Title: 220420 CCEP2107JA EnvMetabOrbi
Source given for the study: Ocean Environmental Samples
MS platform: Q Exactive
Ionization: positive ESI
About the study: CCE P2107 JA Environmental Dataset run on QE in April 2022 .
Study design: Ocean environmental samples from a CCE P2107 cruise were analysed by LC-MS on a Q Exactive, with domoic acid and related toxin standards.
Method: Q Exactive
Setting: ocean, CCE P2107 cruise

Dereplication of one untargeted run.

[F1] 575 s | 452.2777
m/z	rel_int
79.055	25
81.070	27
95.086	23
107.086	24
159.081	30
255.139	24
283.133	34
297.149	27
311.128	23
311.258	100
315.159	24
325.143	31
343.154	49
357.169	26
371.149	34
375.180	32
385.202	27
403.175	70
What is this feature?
LPE 16:1, C21H42NO7P, [M+H]+; lysophosphatidylethanolamine by its class-specific fragments.
Fragment ions: 79.055 C6H7+; 81.070 C6H9+; 95.086 C7H11+; 107.086 C8H11+; 159.081 C11H11O+; 311.258 C19H35O3+

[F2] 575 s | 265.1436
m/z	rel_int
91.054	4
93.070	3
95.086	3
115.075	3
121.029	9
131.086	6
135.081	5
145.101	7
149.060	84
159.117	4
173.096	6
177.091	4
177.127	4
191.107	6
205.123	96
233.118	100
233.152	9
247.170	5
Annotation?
C15H21O4+; most likely C15H20O4 as [M+H]+. No structure assigned. Class: Organooxygen compounds. (p = 0.96).
Structure candidates for C15H20O4 [M+H]+, most likely first: methyl 6-(4-ethoxyphenyl)-6-oxohexanoate, CCOc1ccc(C(=O)CCCCC(=O)OC)cc1, p=44%; not listed, p=56%
Fragment ions: 121.029 C7H5O2+; 131.086 C10H11+; 135.081 C9H11O+; 145.101 C11H13+; 149.060 C9H9O2+; 159.117 C12H15+; 173.096 C12H13O+ (loss of C3H8O3); 191.107 C12H15O2+ (loss of C3H6O2); 205.123 C13H17O2+ (loss of C2H4O2); 233.118 C14H17O3+ (loss of CH4O)

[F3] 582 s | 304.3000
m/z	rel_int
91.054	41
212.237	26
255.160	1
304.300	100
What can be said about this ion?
Ion formula C21H38N+; adduct and structure open. Class: Benzene and substituted derivatives. (p = 1.00).
Fragment ions: 91.054 C7H7+; 212.237 C14H30N+ (loss of C7H8); 304.300 precursor

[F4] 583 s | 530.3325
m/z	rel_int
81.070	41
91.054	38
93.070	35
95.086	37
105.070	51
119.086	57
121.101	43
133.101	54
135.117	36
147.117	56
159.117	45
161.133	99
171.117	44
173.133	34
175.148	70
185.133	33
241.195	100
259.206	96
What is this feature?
C27H48NO9+; most likely C27H44O9 as [M+NH4]+. No structure assigned. (p = 0.97).
Fragment ions: 81.070 C6H9+; 91.054 C7H7+; 93.070 C7H9+; 95.086 C7H11+; 105.070 C8H9+; 119.086 C9H11+; 121.101 C9H13+; 133.101 C10H13+; 135.117 C10H15+; 147.117 C11H15+; 159.117 C12H15+; 161.133 C12H17+; 171.117 C13H15+; 173.133 C13H17+; 175.148 C13H19+; 185.133 C14H17+; 241.195 C18H25+; 259.206 C18H27O+

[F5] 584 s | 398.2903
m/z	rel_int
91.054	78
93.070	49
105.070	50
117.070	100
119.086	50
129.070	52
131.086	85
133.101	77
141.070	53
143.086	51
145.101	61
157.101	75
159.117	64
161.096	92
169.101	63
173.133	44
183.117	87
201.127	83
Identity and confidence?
Ion formula C22H40NO5+; adduct and structure open. (p = 1.00).
Fragment ions: 91.054 C7H7+; 93.070 C7H9+; 105.070 C8H9+; 117.070 C9H9+; 119.086 C9H11+; 129.070 C10H9+; 131.086 C10H11+; 133.101 C10H13+; 141.070 C11H9+; 143.086 C11H11+; 145.101 C11H13+; 157.101 C12H13+; 159.117 C12H15+; 161.096 C11H13O+; 169.101 C13H13+; 173.133 C13H17+; 183.117 C14H15+; 201.127 C14H17O+

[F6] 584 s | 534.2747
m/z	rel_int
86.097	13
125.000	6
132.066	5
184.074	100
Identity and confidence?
Unknown.

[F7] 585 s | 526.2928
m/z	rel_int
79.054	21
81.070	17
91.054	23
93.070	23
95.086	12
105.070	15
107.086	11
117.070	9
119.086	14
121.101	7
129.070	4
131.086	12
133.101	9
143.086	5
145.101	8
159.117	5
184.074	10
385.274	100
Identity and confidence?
Ion formula C27H45NO7P+; adduct and structure open. (p = 1.00).
Fragment ions: 79.054 C6H7+; 81.070 C6H9+; 91.054 C7H7+; 93.070 C7H9+; 95.086 C7H11+; 105.070 C8H9+; 107.086 C8H11+; 117.070 C9H9+; 119.086 C9H11+; 121.101 C9H13+; 129.070 C10H9+; 131.086 C10H11+; 133.101 C10H13+; 143.086 C11H11+; 145.101 C11H13+; 159.117 C12H15+; 184.074 C5H15NO4P+; 385.274 C25H37O3+

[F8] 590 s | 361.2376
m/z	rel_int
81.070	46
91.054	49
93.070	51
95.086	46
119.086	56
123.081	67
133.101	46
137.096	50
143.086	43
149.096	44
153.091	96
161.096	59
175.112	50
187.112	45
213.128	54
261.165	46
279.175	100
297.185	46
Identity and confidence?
Ion formula C22H33O4+; adduct and structure open. (p = 1.00).
Fragment ions: 81.070 C6H9+; 91.054 C7H7+; 93.070 C7H9+; 95.086 C7H11+; 119.086 C9H11+; 123.081 C8H11O+; 133.101 C10H13+; 137.096 C9H13O+; 143.086 C11H11+; 149.096 C10H13O+; 153.091 C9H13O2+; 161.096 C11H13O+; 175.112 C12H15O+; 187.112 C13H15O+; 213.128 C15H17O+; 261.165 C20H21+; 279.175 C20H23O+ (loss of C2H10O3); 297.185 C20H25O2+ (loss of C2H8O2)

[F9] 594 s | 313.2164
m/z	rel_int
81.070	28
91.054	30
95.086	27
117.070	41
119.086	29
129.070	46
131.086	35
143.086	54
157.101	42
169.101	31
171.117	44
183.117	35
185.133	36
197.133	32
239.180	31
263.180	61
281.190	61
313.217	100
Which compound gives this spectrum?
Ion formula C21H29O2+; adduct and structure open. (p = 1.00).
Fragment ions: 81.070 C6H9+; 91.054 C7H7+; 95.086 C7H11+; 117.070 C9H9+; 119.086 C9H11+; 129.070 C10H9+; 131.086 C10H11+; 143.086 C11H11+; 157.101 C12H13+; 169.101 C13H13+; 171.117 C13H15+; 183.117 C14H15+; 185.133 C14H17+; 197.133 C15H17+; 239.180 C18H23+ (loss of C3H6O2); 263.180 C20H23+ (loss of CH6O2); 281.190 C20H25O+ (loss of CH4O); 313.217 precursor

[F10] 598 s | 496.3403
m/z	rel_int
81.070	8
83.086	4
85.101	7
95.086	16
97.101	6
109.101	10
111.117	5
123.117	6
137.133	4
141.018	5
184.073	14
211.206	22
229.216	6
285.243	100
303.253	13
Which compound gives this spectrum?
Ion formula C24H51NO7P+; adduct and structure open. Class: Glycerophospholipids. (p = 0.99).
Fragment ions: 81.070 C6H9+; 85.101 C6H13+; 95.086 C7H11+; 97.101 C7H13+; 109.101 C8H13+; 111.117 C8H15+; 123.117 C9H15+; 141.018 C6H5O4+; 184.073 C5H15NO4P+; 211.206 C14H27O+; 229.216 C14H29O2+; 285.243 C17H33O3+; 303.253 C17H35O4+

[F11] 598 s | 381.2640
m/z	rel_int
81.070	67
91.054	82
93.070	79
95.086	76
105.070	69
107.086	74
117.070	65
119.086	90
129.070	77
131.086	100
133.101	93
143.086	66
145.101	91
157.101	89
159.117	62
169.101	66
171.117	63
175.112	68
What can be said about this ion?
C22H37O5+; most likely C22H36O5 as [M+H]+. No structure assigned. (p = 0.96).
Fragment ions: 81.070 C6H9+; 91.054 C7H7+; 93.070 C7H9+; 95.086 C7H11+; 105.070 C8H9+; 107.086 C8H11+; 117.070 C9H9+; 119.086 C9H11+; 129.070 C10H9+; 131.086 C10H11+; 133.101 C10H13+; 143.086 C11H11+; 145.101 C11H13+; 157.101 C12H13+; 159.117 C12H15+; 169.101 C13H13+; 171.117 C13H15+; 175.112 C12H15O+

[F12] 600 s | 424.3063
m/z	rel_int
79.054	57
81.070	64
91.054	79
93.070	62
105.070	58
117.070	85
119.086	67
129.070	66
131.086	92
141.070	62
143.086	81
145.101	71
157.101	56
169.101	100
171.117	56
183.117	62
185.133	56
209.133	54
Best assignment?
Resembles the [M+NH4]+ spectrum of cholic acid (CC(CCC(=O)O)C1CCC2C3C(O)CC4CC(O)CCC4(C)C3CC(O)C12C, m/z 426.3214); the precursor differs by -H2. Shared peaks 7, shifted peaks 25. Formula C24H38O5, [M+NH4]+. The formula is firmer than the structure.
Fragment ions: 79.054 C6H7+; 81.070 C6H9+; 91.054 C7H7+; 93.070 C7H9+; 105.070 C8H9+; 117.070 C9H9+; 119.086 C9H11+; 129.070 C10H9+; 131.086 C10H11+; 141.070 C11H9+; 143.086 C11H11+; 145.101 C11H13+; 157.101 C12H13+; 169.101 C13H13+; 171.117 C13H15+; 183.117 C14H15+; 185.133 C14H17+; 209.133 C16H17+

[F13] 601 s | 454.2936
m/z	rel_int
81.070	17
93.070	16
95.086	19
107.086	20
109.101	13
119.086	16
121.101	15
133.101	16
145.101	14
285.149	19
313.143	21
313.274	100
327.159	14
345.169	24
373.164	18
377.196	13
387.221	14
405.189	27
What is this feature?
Fragments are those of a lysophosphatidylethanolamine. Mass fits LPE 16:0, C21H44NO7P, as [M+H]+. Branching and the place of the chain on the backbone are not determined.
Fragment ions: 81.070 C6H9+; 93.070 C7H9+; 95.086 C7H11+; 107.086 C8H11+; 109.101 C8H13+; 119.086 C9H11+; 121.101 C9H13+; 133.101 C10H13+; 145.101 C11H13+; 313.274 C19H37O3+

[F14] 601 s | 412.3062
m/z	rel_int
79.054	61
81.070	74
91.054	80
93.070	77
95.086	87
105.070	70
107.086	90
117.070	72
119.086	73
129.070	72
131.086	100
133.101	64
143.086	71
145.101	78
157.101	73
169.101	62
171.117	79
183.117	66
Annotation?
Ion formula C23H42NO5+; adduct and structure open. (p = 0.99).
Fragment ions: 79.054 C6H7+; 81.070 C6H9+; 91.054 C7H7+; 93.070 C7H9+; 95.086 C7H11+; 105.070 C8H9+; 107.086 C8H11+; 117.070 C9H9+; 119.086 C9H11+; 129.070 C10H9+; 131.086 C10H11+; 133.101 C10H13+; 143.086 C11H11+; 145.101 C11H13+; 157.101 C12H13+; 169.101 C13H13+; 171.117 C13H15+; 183.117 C14H15+

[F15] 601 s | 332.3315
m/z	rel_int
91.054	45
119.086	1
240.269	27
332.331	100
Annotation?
Ion formula C23H42N+; adduct and structure open. Class: Benzene and substituted derivatives. (p = 1.00).
Fragment ions: 91.054 C7H7+; 240.269 C16H34N+ (loss of C7H8); 332.331 precursor

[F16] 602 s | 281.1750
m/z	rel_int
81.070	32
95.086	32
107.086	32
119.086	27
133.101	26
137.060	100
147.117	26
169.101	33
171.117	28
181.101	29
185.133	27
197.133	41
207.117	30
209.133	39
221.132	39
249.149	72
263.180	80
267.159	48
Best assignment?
Ion formula C16H25O4+; adduct and structure open. (p = 1.00).
Fragment ions: 81.070 C6H9+; 95.086 C7H11+; 107.086 C8H11+; 119.086 C9H11+; 133.101 C10H13+; 137.060 C8H9O2+; 147.117 C11H15+; 169.101 C13H13+; 171.117 C13H15+; 181.101 C14H13+; 185.133 C14H17+ (loss of C2H8O4); 197.133 C15H17+ (loss of CH8O4); 209.133 C16H17+ (loss of H8O4); 249.149 C15H21O3+ (loss of CH4O); 267.159 C15H23O4+ (loss of CH2)

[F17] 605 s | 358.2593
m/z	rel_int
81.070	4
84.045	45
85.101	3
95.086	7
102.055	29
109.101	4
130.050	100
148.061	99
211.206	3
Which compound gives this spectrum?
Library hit: O=C(O)C(CCC(=O)O)NC(=O)CCCCCCCCCCCCC; C19H35NO5; [M+H]+. Chain, branch and double-bond positions are not determined.
Fragment ions: 81.070 C6H9+; 84.045 C4H6NO+; 85.101 C6H13+; 95.086 C7H11+; 102.055 C4H8NO2+; 109.101 C8H13+; 130.050 C5H8NO3+; 148.061 C5H10NO4+; 211.206 C14H27O+

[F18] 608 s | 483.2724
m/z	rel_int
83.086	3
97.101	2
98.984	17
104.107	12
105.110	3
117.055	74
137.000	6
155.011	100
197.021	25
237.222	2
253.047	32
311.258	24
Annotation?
[M+H]+ of LPG 16:1, C22H43O9P. (p = 0.96).
Fragment ions: 98.984 H4O4P+; 117.055 C5H9O3+; 137.000 C3H6O4P+; 155.011 C3H8O5P+; 197.021 C5H10O6P+; 253.047 C8H14O7P+; 311.258 C19H35O3+

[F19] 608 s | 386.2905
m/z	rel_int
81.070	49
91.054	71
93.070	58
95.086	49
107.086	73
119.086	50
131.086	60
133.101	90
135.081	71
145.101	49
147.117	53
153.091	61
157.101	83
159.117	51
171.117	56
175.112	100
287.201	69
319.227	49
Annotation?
Ion formula C21H40NO5+; adduct and structure open. (p = 0.98).
Fragment ions: 81.070 C6H9+; 91.054 C7H7+; 93.070 C7H9+; 95.086 C7H11+; 107.086 C8H11+; 119.086 C9H11+; 131.086 C10H11+; 133.101 C10H13+; 135.081 C9H11O+; 145.101 C11H13+; 147.117 C11H15+; 153.091 C9H13O2+; 157.101 C12H13+; 159.117 C12H15+; 171.117 C13H15+; 175.112 C12H15O+; 287.201 C19H27O2+ (loss of C2H13NO3); 319.227 C20H31O3+ (loss of CH9NO2)

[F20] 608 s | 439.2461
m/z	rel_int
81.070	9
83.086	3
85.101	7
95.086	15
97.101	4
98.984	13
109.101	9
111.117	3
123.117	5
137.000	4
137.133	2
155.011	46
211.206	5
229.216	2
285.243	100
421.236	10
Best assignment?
Ion formula C20H40O8P+; adduct and structure open. (p = 0.97).
Fragment ions: 81.070 C6H9+; 85.101 C6H13+; 95.086 C7H11+; 98.984 H4O4P+; 109.101 C8H13+; 123.117 C9H15+; 137.000 C3H6O4P+; 155.011 C3H8O5P+; 211.206 C14H27O+; 285.243 C17H33O3+; 421.236 C20H38O7P+ (loss of H2O)

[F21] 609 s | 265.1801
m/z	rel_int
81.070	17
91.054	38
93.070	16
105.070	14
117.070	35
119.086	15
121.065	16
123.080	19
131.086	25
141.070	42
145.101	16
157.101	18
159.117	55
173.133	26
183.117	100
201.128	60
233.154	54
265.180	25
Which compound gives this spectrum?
Ion formula C16H25O3+; adduct and structure open. (p = 1.00).
Fragment ions: 81.070 C6H9+; 91.054 C7H7+; 93.070 C7H9+; 105.070 C8H9+; 117.070 C9H9+; 119.086 C9H11+; 121.065 C8H9O+; 123.080 C8H11O+; 131.086 C10H11+; 141.070 C11H9+; 145.101 C11H13+; 159.117 C12H15+; 173.133 C13H17+ (loss of C3H8O3); 183.117 C14H15+ (loss of C2H10O3); 201.128 C14H17O+ (loss of C2H8O2); 233.154 C15H21O2+ (loss of CH4O); 265.180 precursor

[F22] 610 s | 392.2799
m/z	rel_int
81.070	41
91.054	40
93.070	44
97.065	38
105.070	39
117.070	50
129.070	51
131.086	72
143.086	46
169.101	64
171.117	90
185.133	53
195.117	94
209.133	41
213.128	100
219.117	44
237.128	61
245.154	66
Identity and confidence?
Ion formula C23H38NO4+; adduct and structure open. (p = 0.97).
Fragment ions: 81.070 C6H9+; 91.054 C7H7+; 93.070 C7H9+; 97.065 C6H9O+; 105.070 C8H9+; 117.070 C9H9+; 129.070 C10H9+; 131.086 C10H11+; 143.086 C11H11+; 169.101 C13H13+; 171.117 C13H15+; 185.133 C14H17+; 195.117 C15H15+; 209.133 C16H17+; 213.128 C15H17O+; 245.154 C16H21O2+

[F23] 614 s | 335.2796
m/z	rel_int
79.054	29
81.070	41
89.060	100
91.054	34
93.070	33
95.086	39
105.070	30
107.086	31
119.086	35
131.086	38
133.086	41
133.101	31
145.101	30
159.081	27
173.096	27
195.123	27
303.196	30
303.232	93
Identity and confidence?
C18H39O5+; most likely C18H38O5 as [M+H]+. No structure assigned. (p = 0.91).
Structure candidates for C18H38O5 [M+H]+, most likely first: 2-[2-[2-(2-decoxyethoxy)ethoxy]ethoxy]ethanol, CCCCCCCCCCOCCOCCOCCOCCO, p=17%; not listed, p=83%
Fragment ions: 79.054 C6H7+; 81.070 C6H9+; 91.054 C7H7+; 93.070 C7H9+; 95.086 C7H11+; 105.070 C8H9+; 107.086 C8H11+; 119.086 C9H11+; 131.086 C10H11+; 133.101 C10H13+; 145.101 C11H13+; 195.123 C8H19O5+

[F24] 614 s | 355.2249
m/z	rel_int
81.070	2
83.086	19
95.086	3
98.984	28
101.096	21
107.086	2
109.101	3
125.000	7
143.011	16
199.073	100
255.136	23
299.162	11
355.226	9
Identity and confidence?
C16H36O6P+; most likely C16H35O6P as [M+H]+. No structure assigned. (p = 0.98).
Structure candidates for C16H35O6P [M+H]+, most likely first: CCCCOCCOP(=O)(OCCCC)OCCOCCCC (in silico), p=22%; not listed, p=78%
Fragment ions: 83.086 C6H11+; 98.984 H4O4P+; 101.096 C6H13O+; 125.000 C2H6O4P+; 143.011 C2H8O5P+; 199.073 C6H16O5P+; 255.136 C10H24O5P+; 299.162 C12H28O6P+ (loss of C4H8); 355.226 precursor

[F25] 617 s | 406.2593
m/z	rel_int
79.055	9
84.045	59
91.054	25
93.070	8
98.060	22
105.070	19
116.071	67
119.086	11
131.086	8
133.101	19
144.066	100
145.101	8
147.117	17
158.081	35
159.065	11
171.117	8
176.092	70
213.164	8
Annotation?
Ion formula C23H36NO5+; adduct and structure open. (p = 1.00).
Fragment ions: 79.055 C6H7+; 84.045 C4H6NO+; 91.054 C7H7+; 93.070 C7H9+; 98.060 C5H8NO+; 105.070 C8H9+; 116.071 C5H10NO2+; 119.086 C9H11+; 131.086 C10H11+; 133.101 C10H13+; 144.066 C6H10NO3+; 145.101 C11H13+; 147.117 C11H15+; 158.081 C7H12NO3+; 159.065 C7H11O4+; 171.117 C13H15+; 176.092 C7H14NO4+; 213.164 C16H21+

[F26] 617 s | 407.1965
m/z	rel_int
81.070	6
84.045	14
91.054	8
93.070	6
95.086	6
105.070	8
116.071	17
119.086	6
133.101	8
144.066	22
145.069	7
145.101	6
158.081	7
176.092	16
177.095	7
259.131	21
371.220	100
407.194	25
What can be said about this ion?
C21H33ClNaO4+; most likely C21H33ClO4 as [M+Na]+. No structure assigned. (p = 0.92).
Structure candidates for C21H33ClO4 [M+Na]+, most likely first: O=C(O)CCCC=CCC1C(Cl)CC(O)C1C=CC(O)C1CCCCC1, p=22%; COC(=O)CCCCCCC1C(Cl)CC(O)C1C#CC1(O)CCCCC1, p=9%; not listed, p=69%
Fragment ions: 81.070 C6H9+; 91.054 C7H7+; 93.070 C7H9+; 95.086 C7H11+; 105.070 C8H9+; 119.086 C9H11+; 133.101 C10H13+; 145.101 C11H13+; 259.131 C14H20NaO3+; 371.220 C21H32NaO4+ (loss of HCl); 407.194 precursor

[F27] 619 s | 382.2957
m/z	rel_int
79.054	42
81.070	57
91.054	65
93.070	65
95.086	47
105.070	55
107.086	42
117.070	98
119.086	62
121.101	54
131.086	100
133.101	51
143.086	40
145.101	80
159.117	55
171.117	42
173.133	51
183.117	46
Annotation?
Ion formula C22H40NO4+; adduct and structure open. (p = 0.98).
Fragment ions: 79.054 C6H7+; 81.070 C6H9+; 91.054 C7H7+; 93.070 C7H9+; 95.086 C7H11+; 105.070 C8H9+; 107.086 C8H11+; 117.070 C9H9+; 119.086 C9H11+; 121.101 C9H13+; 131.086 C10H11+; 133.101 C10H13+; 143.086 C11H11+; 145.101 C11H13+; 159.117 C12H15+; 171.117 C13H15+; 173.133 C13H17+; 183.117 C14H15+

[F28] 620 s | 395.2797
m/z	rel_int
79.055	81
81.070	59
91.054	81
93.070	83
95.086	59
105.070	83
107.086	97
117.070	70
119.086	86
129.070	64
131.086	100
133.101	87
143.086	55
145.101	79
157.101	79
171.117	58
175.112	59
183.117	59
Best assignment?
Ion formula C23H39O5+; adduct and structure open. (p = 1.00).
Fragment ions: 79.055 C6H7+; 81.070 C6H9+; 91.054 C7H7+; 93.070 C7H9+; 95.086 C7H11+; 105.070 C8H9+; 107.086 C8H11+; 117.070 C9H9+; 119.086 C9H11+; 129.070 C10H9+; 131.086 C10H11+; 133.101 C10H13+; 143.086 C11H11+; 145.101 C11H13+; 157.101 C12H13+; 171.117 C13H15+; 175.112 C12H15O+; 183.117 C14H15+

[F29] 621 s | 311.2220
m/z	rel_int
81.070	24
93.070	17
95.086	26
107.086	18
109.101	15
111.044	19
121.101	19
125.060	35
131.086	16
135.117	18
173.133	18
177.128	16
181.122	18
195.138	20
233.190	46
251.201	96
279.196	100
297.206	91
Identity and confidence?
Ion formula C18H31O4+; adduct and structure open. (p = 1.00).
Fragment ions: 81.070 C6H9+; 93.070 C7H9+; 95.086 C7H11+; 107.086 C8H11+; 109.101 C8H13+; 111.044 C6H7O2+; 121.101 C9H13+; 125.060 C7H9O2+; 131.086 C10H11+; 135.117 C10H15+; 177.128 C12H17O+; 181.122 C11H17O2+; 195.138 C12H19O2+; 233.190 C16H25O+ (loss of C2H6O3); 251.201 C16H27O2+ (loss of C2H4O2); 279.196 C17H27O3+ (loss of CH4O); 297.206 C17H29O4+ (loss of CH2)
